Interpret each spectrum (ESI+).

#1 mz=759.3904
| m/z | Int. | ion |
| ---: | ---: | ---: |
| 86.0863 | 22.2 |  |
| 87.0850 | 3.3 |  |
| 150.0371 | 100.0 | C5H6F2NO2+ |
| 151.0399 | 13.9 |  |
| 205.0721 | 4.7 |  |
| 206.0667 | 3.6 |  |
| 233.0630 | 9.5 |  |
ID: Ion C41H50F3N8O3+; neutral C41H49F3N8O3, RDBE 20; structure open. RT 119 s.

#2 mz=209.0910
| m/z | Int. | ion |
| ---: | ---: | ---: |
| 51.0218 | 39.6 | C4H3+ |
| 52.0176 | 9.8 | C3H2N+ |
| 52.0293 | 48.5 |  |
| 53.0374 | 54.6 | C4H5+ |
| 54.0333 | 6.6 |  |
| 54.0446 | 9.7 |  |
| 55.0293 | 6.9 | C2H3N2+ |
| 65.0374 | 14.5 | C5H5+ |
| 66.0456 | 9.1 |  |
| 67.0386 | 11.6 |  |
| 77.0392 | 37.4 | C6H5+ |
| 78.0334 | 55.7 | C5H4N+ |
| 79.0413 | 100.0 |  |
| 80.0479 | 56.6 | C5H6N+ |
| 81.0413 | 7.1 |  |
| 83.9751 | 9.1 |  |
| 92.0473 | 17.5 |  |
| 93.0543 | 13.4 | C3H9O3+ |
| 94.0650 | 10.4 | C6H8N+ |
| 105.0496 | 9.4 |  |
| 122.0213 | 6.7 |  |
| 136.0379 | 6.3 | C7H6NO2+ loss of C3H7NO |
ID: Ion C10H13N2O3+, likely [M+H]+ of C10H12N2O3; structure open. Confidence 0.97. RT 32 s.

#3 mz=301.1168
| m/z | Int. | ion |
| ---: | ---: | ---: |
| 65.0377 | 14.2 | C5H5+ |
| 77.0376 | 20.1 | C6H5+ |
| 89.0392 | 4.9 | C7H5+ |
| 106.0651 | 4.7 | C7H8N+ |
| 113.0370 | 16.2 | C9H5+ |
| 115.0538 | 33.0 | C9H7+ |
| 116.0545 | 7.0 |  |
| 117.0593 | 8.2 |  |
| 128.0457 | 6.2 |  |
| 134.0573 | 6.2 |  |
| 140.0486 | 100.0 | C10H6N+ |
| 141.0513 | 23.1 |  |
| 166.0497 | 12.3 | C8H8NO3+ |
| 167.0580 | 27.1 |  |
| 168.0668 | 26.2 |  |
| 169.0725 | 19.7 |  |
| 170.0715 | 4.2 |  |
| 192.0662 | 8.3 | C10H10NO3+ |
| 193.0724 | 7.0 |  |
| 205.0747 | 5.3 | C14H9N2+ loss of C2H8O4 |
| 206.0814 | 18.2 | C11H12NO3+ loss of C5H5NO |
| 207.0879 | 5.8 |  |
ID: Ion C16H17N2O4+, likely [M+H]+ of C16H16N2O4; structure open. Likely class: Harmala alkaloids. Confidence 0.96. RT 65 s.
Candidates for C16H16N2O4 [M+H]+, with the chance of each: 3,4,5-trihydroxy-1-(9H-pyrido[3,4-b]indol-1-yl)pentan-1-one, O=C(CC(O)C(O)CO)c1nccc2c1[nH]c1ccccc12 47% | O=C(c1nccc2c1[nH]c1ccccc12)C(O)CC(O)CO (in silico) 3% | none of these 50%

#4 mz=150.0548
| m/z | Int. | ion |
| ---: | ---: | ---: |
| 50.0142 | 16.7 |  |
| 51.0224 | 100.0 | C4H3+ loss of C4H5NO2 |
| 52.0261 | 9.2 |  |
| 54.0333 | 16.5 | C3H4N+ loss of C5H4O2 |
| 65.0363 | 3.3 |  |
ID: The ion is C8H8NO2+. Confidence 1.00. RT 91 s.

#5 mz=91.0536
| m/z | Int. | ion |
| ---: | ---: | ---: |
| 50.0150 | 100.0 |  |
| 51.0240 | 42.7 | C4H3+ loss of C3H4 |
| 52.0175 | 13.2 |  |
| 61.0061 | 56.8 |  |
| 62.0158 | 67.2 |  |
| 63.0166 | 10.0 |  |
| 74.0127 | 12.7 |  |
ID: Tentative composition C7H7+. Confidence 0.83. RT 71 s.

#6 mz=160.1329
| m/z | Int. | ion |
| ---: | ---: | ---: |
| 51.0214 | 47.9 | C4H3+ |
| 53.0378 | 3.9 |  |
| 54.0314 | 9.4 |  |
| 55.0437 | 15.9 |  |
| 55.0553 | 4.0 | C4H7+ |
| 56.0501 | 39.0 | C3H6N+ |
| 61.0061 | 13.3 |  |
| 65.0398 | 3.9 |  |
| 70.0641 | 100.0 | C4H8N+ loss of C4H10O2 |
| 71.0712 | 19.3 |  |
| 77.0405 | 7.7 |  |
ID: The ion is C8H18NO2+. Confidence 1.00. RT 100 s.

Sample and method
Organism or sample type: Antarctic bacteria
MS platform: Agilent QTOF
Preparation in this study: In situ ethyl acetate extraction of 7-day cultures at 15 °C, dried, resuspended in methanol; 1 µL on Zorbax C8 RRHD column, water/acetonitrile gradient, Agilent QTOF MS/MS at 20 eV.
Medium: IMA
Dataset: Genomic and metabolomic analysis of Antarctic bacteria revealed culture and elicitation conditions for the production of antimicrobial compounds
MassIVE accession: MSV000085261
